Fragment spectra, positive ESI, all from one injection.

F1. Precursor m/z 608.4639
msms = [(104.1072,48,"C5H14NO+"),(105.1054,14),(125.0003,14,"C2H6O4P+"),(145.1000,14,"C11H13+"),(184.0710,100,"C9H12O4+•"),(194.1160,15,"C11H16NO2+"),(266.1359,16,"C14H20NO4+"),(282.2906,15),(297.1471,17),(301.1458,15),(305.1552,14),(309.2702,15),(325.2043,15),(325.2538,14),(327.2283,76),(328.2294,19),(379.3284,14),(387.2874,14),(425.3975,14,"C27H53O3+"),(466.3991,14,"C25H57NO4P+"),(590.4550,15,"C32H65NO6P+ loss of H2O"),(608.4650,30,"C32H67NO7P+ (precursor)")]
Result: [M+H]+ of LPC 24:0, C32H66NO7P (rule-based lipid annotation). tR 8.4 min.

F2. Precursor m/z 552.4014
msms = [(124.0903,4),(155.0082,5),(163.1094,4),(167.0692,9,"C9H11O3+"),(185.0781,4),(198.0512,6,"C5H13NO5P+"),(207.0628,4),(216.0590,6),(225.0773,6),(325.0002,4),(335.3315,4,"C23H43O+"),(377.4046,5),(380.3903,9),(411.3831,100,"C26H51O3+"),(412.3846,34),(413.3926,6),(439.2361,4),(489.3174,4),(549.3371,9),(550.3374,5),(550.4100,6),(550.6252,10)]
Result: Lipid: LPE 23:0 (C28H58NO7P, [M+H]+). Branching and the place of the chain on the backbone are not determined. tR 8.7 min.

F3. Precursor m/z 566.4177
msms = [(109.1001,8,"C8H13+"),(123.1178,7),(155.0104,8,"C3H8O5P+"),(173.0354,7,"C7H10O3P+"),(174.0200,6),(179.0669,10),(197.0791,16,"C10H13O4+"),(202.1241,9),(220.1279,7),(235.2422,6,"C17H31+"),(248.1265,42,"C14H18NO3+"),(266.1382,14,"C14H20NO4+"),(313.2706,7,"C19H37O3+"),(351.3578,6),(369.3704,7,"C24H49O2+"),(394.4042,6,"C26H52NO+"),(395.4041,6),(425.3983,100,"C27H53O3+"),(426.4001,46),(427.4044,15),(503.3342,8),(563.3557,12)]
Result: Level 3: LPE 24:0 | C29H60NO7P | [M+H]+. The spectrum gives chain length, not branching or attachment site. tR 9.2 min.

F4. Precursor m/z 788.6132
msms = [(104.1134,3),(151.1530,3),(164.0145,3),(173.0981,3),(184.0714,100,"C5H15NO4P+"),(185.0742,17),(186.0780,3),(267.0704,3),(267.1453,3),(278.2238,3),(279.0950,3),(280.1936,3),(323.1068,3),(354.1602,3),(510.5602,11,"C34H72NO+"),(511.5685,3),(647.5011,3),(648.5046,3),(649.5292,3),(710.9830,3),(725.5518,4),(788.6138,5,"C44H87NO8P+ (precursor)")]
Result: phosphatidylcholine; PC 36:1; C44H86NO8P; [M+H]+. tR 9.5 min.

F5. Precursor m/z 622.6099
msms = [(122.0964,7,"C8H12N+"),(126.1022,6),(211.0625,7),(252.2606,16),(253.0711,7),(254.1989,6),(264.2669,100,"C18H34N+"),(264.3065,8),(265.2711,28),(266.2719,8),(268.1339,8),(282.2769,20,"C18H36NO+"),(283.2792,9),(309.3210,5),(344.8248,6),(348.1625,6),(422.4016,6),(510.5669,10),(511.1315,6),(540.0032,9),(566.4567,8),(604.6001,10,"C40H78NO2+ loss of H2O")]
Result: Lipid: Cer 18:1;O2/22:0 (C40H79NO3, [M+H]+). tR 10.4 min.

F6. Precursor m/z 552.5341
msms = [(96.0823,4),(116.0793,4),(127.0237,5),(239.0812,4),(250.2505,4,"C17H32N+"),(252.2669,15,"C17H34N+"),(254.2796,6),(255.2811,5),(264.2674,100,"C18H34N+"),(265.2690,19),(266.2746,8),(268.2606,7,"C17H34NO+"),(270.2763,6,"C17H36NO+"),(278.2816,9,"C19H36N+"),(279.2833,4),(282.2758,18),(282.3148,12,"C19H40N+"),(283.2818,7),(283.3189,6),(492.5429,6),(550.6265,17),(552.5418,4)]
Result: ceramide; Cer 18:1;O2/17:0; C35H69NO3; [M+H]+. tR 11.7 min.

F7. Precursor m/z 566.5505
msms = [(252.2684,11,"C17H34N+"),(253.2663,5),(254.2430,5),(264.2669,100,"C18H34N+"),(265.2700,28),(266.2693,6),(280.2968,5,"C19H38N+"),(281.2968,4),(282.2768,38,"C18H36NO+"),(282.3135,6,"C19H40N+"),(283.2809,9),(284.2904,7),(299.3046,9),(308.2931,14,"C20H38NO+"),(309.2939,12),(325.3187,5),(506.5674,5),(520.5800,18),(521.5812,5),(523.5660,5),(548.5794,5),(564.5719,4)]
Result: ceramide; Cer 18:1;O2/18:0; C36H71NO3; [M+H]+. Double-bond positions are not determined. tR 12.3 min.

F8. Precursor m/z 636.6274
msms = [(125.0665,10),(137.1310,10,"C10H17+"),(149.8825,9),(153.1663,10),(163.1577,10),(165.1569,10),(197.1887,11,"C13H25O+"),(217.0785,9),(252.2679,14,"C17H34N+"),(253.2682,11),(255.8849,11),(260.8152,9),(264.2673,100,"C18H34N+"),(265.2708,33),(282.2755,26),(288.9461,10),(352.0462,12),(426.4278,10,"C27H56NO2+"),(597.4594,11),(600.6104,10),(619.6291,16),(633.4401,9)]
Result: Fragments are those of a ceramide. Mass fits Cer 18:1;O2/23:0, C41H81NO3, as [M+H]+. Double-bond positions are not determined. tR 12.5 min.

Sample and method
Organism: Homo sapiens
Acquired on: maXis
Clinical group: cystic fibrosis
Dose: pH 6
Material: cystic fibrosis sputum
Treatment: culture in medium at set pH
Study: WinCF pH Experiment Dec 2015
Keywords: Cystic Fibrosis
